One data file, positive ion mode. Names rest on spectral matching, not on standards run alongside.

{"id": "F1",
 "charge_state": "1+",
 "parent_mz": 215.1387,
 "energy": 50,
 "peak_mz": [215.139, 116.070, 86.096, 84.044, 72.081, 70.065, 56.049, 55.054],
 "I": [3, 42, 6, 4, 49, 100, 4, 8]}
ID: Formula C10H18N2O3, ion [M+H]+. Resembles H-Pro-Val-OH (OC(=O)C(NC(=O)C1CCCN1)C(C)C) but not peak for peak; possibly an isomer. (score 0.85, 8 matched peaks). RT 6.5 min.
Assigned peaks: m/z 55.054 C4H7+; m/z 70.065 C4H8N+; m/z 72.081 C4H10N+; m/z 84.044 C4H6NO+; m/z 86.096 C5H12N+; m/z 116.070 C5H10NO2+ loss of C5H9NO; m/z 215.139 C10H19N2O3+ (precursor)

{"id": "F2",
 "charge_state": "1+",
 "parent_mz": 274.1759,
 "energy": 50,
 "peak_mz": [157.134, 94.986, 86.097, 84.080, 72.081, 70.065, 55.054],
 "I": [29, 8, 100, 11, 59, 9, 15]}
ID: Likely formula C12H23N3O4 ([M+H]+, ion C12H24N3O4+). RT 6.5 min.
Assigned peaks: m/z 55.054 C4H7+; m/z 70.065 C4H8N+; m/z 72.081 C4H10N+; m/z 84.080 C5H10N+; m/z 86.097 C5H12N+; m/z 157.134 C8H17N2O+
Possible structures for C12H23N3O4 [M+H]+ (probability): Leu-Ala-Ala, CC(C)CC(N)C(=O)NC(C)C(=O)NC(C)C(=O)O (0.05); Ala-Ile-Ala, CCC(C)C(NC(=O)C(C)N)C(=O)NC(C)C(=O)O (0.04); Ile-Ala-Ala, CCC(C)C(N)C(=O)NC(C)C(=O)NC(C)C(=O)O (0.04); not listed (0.87)

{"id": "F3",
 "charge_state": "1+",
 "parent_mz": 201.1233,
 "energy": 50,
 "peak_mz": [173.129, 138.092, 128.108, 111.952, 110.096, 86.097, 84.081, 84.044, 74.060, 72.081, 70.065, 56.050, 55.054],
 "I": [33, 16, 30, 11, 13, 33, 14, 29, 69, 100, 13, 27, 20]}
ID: The ion is C9H17N2O3+. Class: Carboxylic acids and derivatives. RT 6.5 min.
Assigned peaks: m/z 55.054 C4H7+; m/z 56.050 C3H6N+; m/z 70.065 C4H8N+; m/z 72.081 C4H10N+; m/z 74.060 C3H8NO+; m/z 84.044 C4H6NO+; m/z 84.081 C5H10N+; m/z 86.097 C5H12N+; m/z 110.096 C7H12N+ loss of C2H5NO3; m/z 128.108 C7H14NO+ loss of C2H3NO2; m/z 138.092 C8H12NO+ loss of CH5NO2; m/z 173.129 C8H17N2O2+ loss of CO
Possible structures for C9H16N2O3 [M+H]+ (probability): 3-[(1R)-1-hydroxyethyl]-6-propan-2-ylpiperazine-2,5-dione, CC(C)C1NC(=O)C(C(C)O)NC1=O (0.18); not listed (0.82)

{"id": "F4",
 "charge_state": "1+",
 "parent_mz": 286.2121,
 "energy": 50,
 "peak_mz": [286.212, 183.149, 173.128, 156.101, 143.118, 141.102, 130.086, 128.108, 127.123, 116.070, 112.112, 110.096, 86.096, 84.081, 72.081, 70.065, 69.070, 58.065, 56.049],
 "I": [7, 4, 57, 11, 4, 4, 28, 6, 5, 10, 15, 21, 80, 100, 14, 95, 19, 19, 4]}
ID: Ion formula probably C14H28N3O3+. Class: Carboxylic acids and derivatives. RT 6.5 min.
Assigned peaks: m/z 56.049 C3H6N+; m/z 58.065 C3H8N+; m/z 69.070 C5H9+; m/z 70.065 C4H8N+; m/z 72.081 C4H10N+; m/z 84.081 C5H10N+; m/z 86.096 C5H12N+; m/z 110.096 C7H12N+; m/z 112.112 C7H14N+; m/z 116.070 C5H10NO2+; m/z 127.123 C7H15N2+; m/z 128.108 C7H14NO+; m/z 130.086 C6H12NO2+; m/z 143.118 C7H15N2O+; m/z 156.101 C8H14NO2+; m/z 173.128 C8H17N2O2+; m/z 286.212 C14H28N3O3+ (precursor)

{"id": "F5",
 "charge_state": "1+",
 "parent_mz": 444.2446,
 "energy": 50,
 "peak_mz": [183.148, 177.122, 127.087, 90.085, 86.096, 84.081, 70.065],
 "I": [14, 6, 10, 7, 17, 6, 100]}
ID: Likely formula C19H33N5O7 ([M+H]+, ion C19H34N5O7+). RT 6.5 min.
Assigned peaks: m/z 70.065 C4H8N+; m/z 84.081 C5H10N+; m/z 86.096 C5H12N+; m/z 127.087 C6H11N2O+; m/z 183.148 C10H19N2O+

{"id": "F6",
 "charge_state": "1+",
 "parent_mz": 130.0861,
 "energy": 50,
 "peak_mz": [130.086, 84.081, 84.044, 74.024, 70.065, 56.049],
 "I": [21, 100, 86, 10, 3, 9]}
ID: The ion is C6H12NO2+. Class: Carboxylic acids and derivatives. RT 6.5 min.
Assigned peaks: m/z 56.049 C3H6N+ loss of C3H6O2; m/z 74.024 C2H4NO2+ loss of C4H8; m/z 84.044 C4H6NO+ loss of C2H6O; m/z 84.081 C5H10N+ loss of CH2O2; m/z 130.086 C6H12NO2+ (precursor)

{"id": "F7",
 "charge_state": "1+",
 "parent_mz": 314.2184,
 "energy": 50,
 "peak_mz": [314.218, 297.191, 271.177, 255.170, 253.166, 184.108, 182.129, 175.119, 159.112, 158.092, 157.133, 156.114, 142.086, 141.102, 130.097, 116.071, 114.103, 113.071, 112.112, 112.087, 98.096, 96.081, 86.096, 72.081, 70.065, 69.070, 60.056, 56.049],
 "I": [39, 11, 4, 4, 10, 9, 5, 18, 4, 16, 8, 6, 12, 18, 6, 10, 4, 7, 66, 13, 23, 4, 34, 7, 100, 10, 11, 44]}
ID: Likely formula C14H27N5O3 ([M+H]+, ion C14H28N5O3+). Class: Carboxylic acids and derivatives. RT 6.5 min.
Assigned peaks: m/z 56.049 C3H6N+; m/z 69.070 C5H9+; m/z 70.065 C4H8N+; m/z 72.081 C4H10N+; m/z 86.096 C5H12N+; m/z 98.096 C6H12N+; m/z 112.087 C5H10N3+; m/z 112.112 C7H14N+; m/z 113.071 C5H9N2O+; m/z 114.103 C5H12N3+; m/z 116.071 C5H10NO2+; m/z 130.097 C5H12N3O+; m/z 141.102 C7H13N2O+; m/z 142.086 C7H12NO2+; m/z 157.133 C8H17N2O+; m/z 158.092 C6H12N3O2+; m/z 175.119 C6H15N4O2+; m/z 182.129 C9H16N3O+; m/z 184.108 C8H14N3O2+; m/z 253.166 C12H21N4O2+ loss of C2H7NO; m/z 271.177 C12H23N4O3+ loss of C2H5N; m/z 297.191 C14H25N4O3+ loss of NH3; m/z 314.218 C14H28N5O3+ (precursor)

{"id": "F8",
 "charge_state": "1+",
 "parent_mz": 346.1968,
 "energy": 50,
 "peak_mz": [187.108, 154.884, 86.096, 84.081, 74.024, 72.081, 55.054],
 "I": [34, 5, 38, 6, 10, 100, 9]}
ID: Likely formula C15H27N3O6 ([M+H]+, ion C15H28N3O6+). Class: Polypeptides. RT 6.5 min.
Assigned peaks: m/z 55.054 C4H7+; m/z 72.081 C4H10N+; m/z 74.024 C2H4NO2+; m/z 84.081 C5H10N+; m/z 86.096 C5H12N+; m/z 187.108 C8H15N2O3+

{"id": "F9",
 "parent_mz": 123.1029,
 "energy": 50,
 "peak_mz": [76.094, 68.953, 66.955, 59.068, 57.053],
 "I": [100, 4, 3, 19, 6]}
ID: Unassigned. RT 6.5 min.

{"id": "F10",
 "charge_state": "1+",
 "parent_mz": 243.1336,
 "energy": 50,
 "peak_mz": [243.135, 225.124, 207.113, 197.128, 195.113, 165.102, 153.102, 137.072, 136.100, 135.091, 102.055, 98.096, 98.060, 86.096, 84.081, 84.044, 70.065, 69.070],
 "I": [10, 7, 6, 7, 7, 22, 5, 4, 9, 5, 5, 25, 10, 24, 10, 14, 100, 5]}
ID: The ion is C11H19N2O4+. RT 6.5 min.
Assigned peaks: m/z 69.070 C5H9+; m/z 70.065 C4H8N+; m/z 84.044 C4H6NO+; m/z 84.081 C5H10N+; m/z 86.096 C5H12N+; m/z 98.060 C5H8NO+; m/z 98.096 C6H12N+; m/z 102.055 C4H8NO2+; m/z 135.091 C8H11N2+; m/z 153.102 C8H13N2O+ loss of C3H6O3; m/z 165.102 C9H13N2O+ loss of C2H6O3; m/z 195.113 C10H15N2O2+ loss of CH4O2; m/z 197.128 C10H17N2O2+ loss of CH2O2; m/z 207.113 C11H15N2O2+ loss of 2 H2O; m/z 243.135 C11H19N2O4+ (precursor)
Possible structures for C11H18N2O4 [M+H]+ (probability): CC(C)CC1NC(=O)C(CCC(=O)O)NC1=O (0.13); 3-(5-butan-2-yl-3,6-dioxopiperazin-2-yl)propanoic acid, CCC(C)C1NC(=O)C(CCC(=O)O)NC1=O (0.09); Matsudipeptide B, CCC(C)C1NC(=O)C2(OO)CCCN2C1=O (0.07); Actinozine A, CC(C)CC1NC(=O)C2(OO)CCCN2C1=O (0.04); not listed (0.67)

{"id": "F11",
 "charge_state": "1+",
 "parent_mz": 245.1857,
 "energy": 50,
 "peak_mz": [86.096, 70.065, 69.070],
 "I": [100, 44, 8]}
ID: Likely formula C12H24N2O3 ([M+H]+, ion C12H25N2O3+). Class: Carboxylic acids and derivatives. RT 6.5 min.
Assigned peaks: m/z 69.070 C5H9+; m/z 70.065 C4H8N+; m/z 86.096 C5H12N+

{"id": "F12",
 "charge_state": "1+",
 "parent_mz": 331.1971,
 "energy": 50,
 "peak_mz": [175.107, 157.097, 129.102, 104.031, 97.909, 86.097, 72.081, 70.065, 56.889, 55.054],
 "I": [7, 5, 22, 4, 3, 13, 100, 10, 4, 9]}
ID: Likely formula C14H26N4O5 ([M+H]+, ion C14H27N4O5+). RT 6.5 min.
Assigned peaks: m/z 55.054 C4H7+; m/z 70.065 C4H8N+; m/z 72.081 C4H10N+; m/z 86.097 C5H12N+; m/z 129.102 C6H13N2O+; m/z 157.097 C7H13N2O2+; m/z 175.107 C7H15N2O3+

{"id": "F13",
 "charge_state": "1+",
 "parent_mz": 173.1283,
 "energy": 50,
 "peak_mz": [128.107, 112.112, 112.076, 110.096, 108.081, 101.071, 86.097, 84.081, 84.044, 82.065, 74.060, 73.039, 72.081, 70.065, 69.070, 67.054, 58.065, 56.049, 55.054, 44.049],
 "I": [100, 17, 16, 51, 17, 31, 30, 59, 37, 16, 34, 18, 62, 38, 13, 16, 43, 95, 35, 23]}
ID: The ion is C8H17N2O2+. May be an in-source fragment. RT 6.5 min.
Assigned peaks: m/z 44.049 C2H6N+; m/z 55.054 C4H7+; m/z 56.049 C3H6N+; m/z 58.065 C3H8N+; m/z 67.054 C5H7+; m/z 69.070 C5H9+; m/z 70.065 C4H8N+; m/z 72.081 C4H10N+; m/z 73.039 C2H5N2O+; m/z 74.060 C3H8NO+ loss of C5H9NO; m/z 82.065 C5H8N+ loss of C3H9NO2; m/z 84.044 C4H6NO+ loss of C4H11NO; m/z 84.081 C5H10N+ loss of C3H7NO2; m/z 86.097 C5H12N+ loss of C3H5NO2; m/z 101.071 C4H9N2O+ loss of C4H8O; m/z 108.081 C7H10N+ loss of CH7NO2; m/z 110.096 C7H12N+ loss of CH5NO2; m/z 112.076 C6H10NO+ loss of C2H7NO; m/z 112.112 C7H14N+ loss of CH3NO2; m/z 128.107 C7H14NO+ loss of CH3NO

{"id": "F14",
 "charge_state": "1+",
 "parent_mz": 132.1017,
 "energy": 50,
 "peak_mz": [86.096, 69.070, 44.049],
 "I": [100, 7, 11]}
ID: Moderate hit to Leucine, CC(C)CC(N)C(=O)O; C6H13NO2 as [M+H]+. The formula is firmer than the structure. Could also be Norleucine (CCCCC(N)C(=O)O). RT 6.5 min.
Assigned peaks: m/z 44.049 C2H6N+ loss of C4H8O2; m/z 69.070 C5H9+ loss of CH5NO2; m/z 86.096 C5H12N+ loss of CH2O2

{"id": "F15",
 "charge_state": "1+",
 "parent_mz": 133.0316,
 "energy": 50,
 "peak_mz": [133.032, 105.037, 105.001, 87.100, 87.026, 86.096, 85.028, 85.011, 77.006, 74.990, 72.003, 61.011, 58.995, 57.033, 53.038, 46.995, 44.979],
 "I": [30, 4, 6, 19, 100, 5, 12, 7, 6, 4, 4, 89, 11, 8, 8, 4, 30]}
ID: The ion is C5H9O2S+. RT 6.5 min.
Assigned peaks: m/z 44.979 CHS+ loss of C4H8O2; m/z 53.038 C4H5+ loss of CH4O2S; m/z 57.033 C3H5O+ loss of C2H4OS; m/z 58.995 C2H3S+ loss of C3H6O2; m/z 61.011 C2H5S+ loss of C3H4O2; m/z 74.990 C2H3OS+ loss of C3H6O; m/z 77.006 C2H5OS+ loss of C3H4O; m/z 85.011 C4H5S+ loss of CH4O2; m/z 85.028 C4H5O2+ loss of CH4S; m/z 87.026 C4H7S+ loss of CH2O2; m/z 105.001 C3H5O2S+ loss of C2H4; m/z 133.032 C5H9O2S+ (precursor)

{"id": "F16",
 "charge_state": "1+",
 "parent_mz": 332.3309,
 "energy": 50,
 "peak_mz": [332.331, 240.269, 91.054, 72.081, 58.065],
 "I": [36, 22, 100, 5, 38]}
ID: The ion is C23H42N+. Class: Benzene and substituted derivatives. RT 6.5 min.
Assigned peaks: m/z 58.065 C3H8N+; m/z 72.081 C4H10N+; m/z 91.054 C7H7+; m/z 240.269 C16H34N+ loss of C7H8; m/z 332.331 C23H42N+ (precursor)

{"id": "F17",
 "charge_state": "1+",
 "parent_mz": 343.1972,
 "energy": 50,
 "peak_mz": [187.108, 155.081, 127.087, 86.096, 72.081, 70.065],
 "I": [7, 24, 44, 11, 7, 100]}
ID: Likely formula C15H26N4O5 ([M+H]+, ion C15H27N4O5+). Class: Polypeptides. RT 6.5 min.
Assigned peaks: m/z 70.065 C4H8N+; m/z 72.081 C4H10N+; m/z 86.096 C5H12N+; m/z 127.087 C6H11N2O+; m/z 155.081 C7H11N2O2+; m/z 187.108 C8H15N2O3+

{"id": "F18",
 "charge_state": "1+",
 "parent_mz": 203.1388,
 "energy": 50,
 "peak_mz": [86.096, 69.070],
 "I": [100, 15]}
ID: Likely formula C9H18N2O3 ([M+H]+, ion C9H19N2O3+). RT 6.5 min.
Assigned peaks: m/z 69.070 C5H9+; m/z 86.096 C5H12N+
Possible structures for C9H18N2O3 [M+H]+ (probability): Ala-Ile, CCC(C)C(NC(=O)C(C)N)C(=O)O (0.24); Ala-Leu, CC(C)CC(NC(=O)C(C)N)C(=O)O (0.04); not listed (0.72)

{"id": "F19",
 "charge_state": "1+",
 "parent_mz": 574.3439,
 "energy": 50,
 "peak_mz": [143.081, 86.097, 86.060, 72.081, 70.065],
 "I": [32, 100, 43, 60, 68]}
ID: The ion is C26H48N5O9+. This ion alone may not settle the call. RT 6.5 min.
Assigned peaks: m/z 70.065 C4H8N+; m/z 72.081 C4H10N+; m/z 86.060 C4H8NO+; m/z 86.097 C5H12N+; m/z 143.081 C6H11N2O2+

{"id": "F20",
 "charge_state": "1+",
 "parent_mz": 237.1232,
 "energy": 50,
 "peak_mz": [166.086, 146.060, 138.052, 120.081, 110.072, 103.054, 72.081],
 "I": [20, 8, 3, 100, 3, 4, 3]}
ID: Likely formula C12H16N2O3 ([M+H]+, ion C12H17N2O3+). Class: Carboxylic acids and derivatives. RT 6.5 min.
Assigned peaks: m/z 120.081 C8H10N+; m/z 146.060 C9H8NO+ loss of C3H9NO2; m/z 166.086 C9H12NO2+ loss of C3H5NO
Possible structures for C12H16N2O3 [M+H]+ (probability): 2-(ethylcarbamoylamino)-3-phenylpropanoic acid, CCNC(=O)NC(Cc1ccccc1)C(=O)O (0.14); Ala-phe, CC(N)C(=O)NC(Cc1ccccc1)C(=O)O (0.11); beta-Ala-Phe, NCCC(=O)NC(Cc1ccccc1)C(=O)O (0.05); not listed (0.70)

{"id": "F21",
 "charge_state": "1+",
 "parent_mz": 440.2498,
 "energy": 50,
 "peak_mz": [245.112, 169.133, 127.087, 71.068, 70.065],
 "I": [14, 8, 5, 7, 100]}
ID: Likely formula C20H33N5O6 ([M+H]+, ion C20H34N5O6+). Class: Polypeptides. RT 6.5 min.
Assigned peaks: m/z 70.065 C4H8N+; m/z 127.087 C6H11N2O+; m/z 169.133 C9H17N2O+; m/z 245.112 C10H17N2O5+
Possible structures for C20H33N5O6 [M+H]+ (probability): CC(NC(=O)C1CCCN1C(=O)CNC(=O)C(NC(=O)C1CCCN1)C(C)C)C(=O)O (in silico) (0.17); CC(NC(=O)C1CCCN1C(=O)CNC(=O)C1CCCN1C(=O)C(N)C(C)C)C(=O)O (in silico) (0.03); not listed (0.80)

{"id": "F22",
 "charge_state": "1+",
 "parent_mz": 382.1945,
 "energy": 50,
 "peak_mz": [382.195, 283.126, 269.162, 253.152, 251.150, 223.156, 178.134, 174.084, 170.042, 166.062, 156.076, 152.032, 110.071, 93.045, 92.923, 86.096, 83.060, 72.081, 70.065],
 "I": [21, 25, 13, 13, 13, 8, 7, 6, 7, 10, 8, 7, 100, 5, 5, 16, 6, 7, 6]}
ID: Likely formula C16H29N3O6 ([M+Na]+, ion C16H29N3NaO6+). RT 6.5 min.
Assigned peaks: m/z 70.065 C4H8N+; m/z 72.081 C4H10N+; m/z 83.060 C4H7N2+; m/z 86.096 C5H12N+; m/z 93.045 C5H5N2+; m/z 110.071 C5H8N3+; m/z 152.032 C5H7NNaO3+; m/z 156.076 C6H10N3O2+; m/z 170.042 C5H9NNaO4+; m/z 178.134 C10H16N3+; m/z 253.152 C11H22N2NaO3+; m/z 283.126 C11H20N2NaO5+ loss of C5H9NO; m/z 382.195 C16H29N3NaO6+ (precursor)

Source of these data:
Source: Escherichia coli
MS platform: Thermo Orbitrap Exploris 240
Dose: 4x MIC
Material: culture supernatant
Time: 2 h
Strain: clinical isolate
Project: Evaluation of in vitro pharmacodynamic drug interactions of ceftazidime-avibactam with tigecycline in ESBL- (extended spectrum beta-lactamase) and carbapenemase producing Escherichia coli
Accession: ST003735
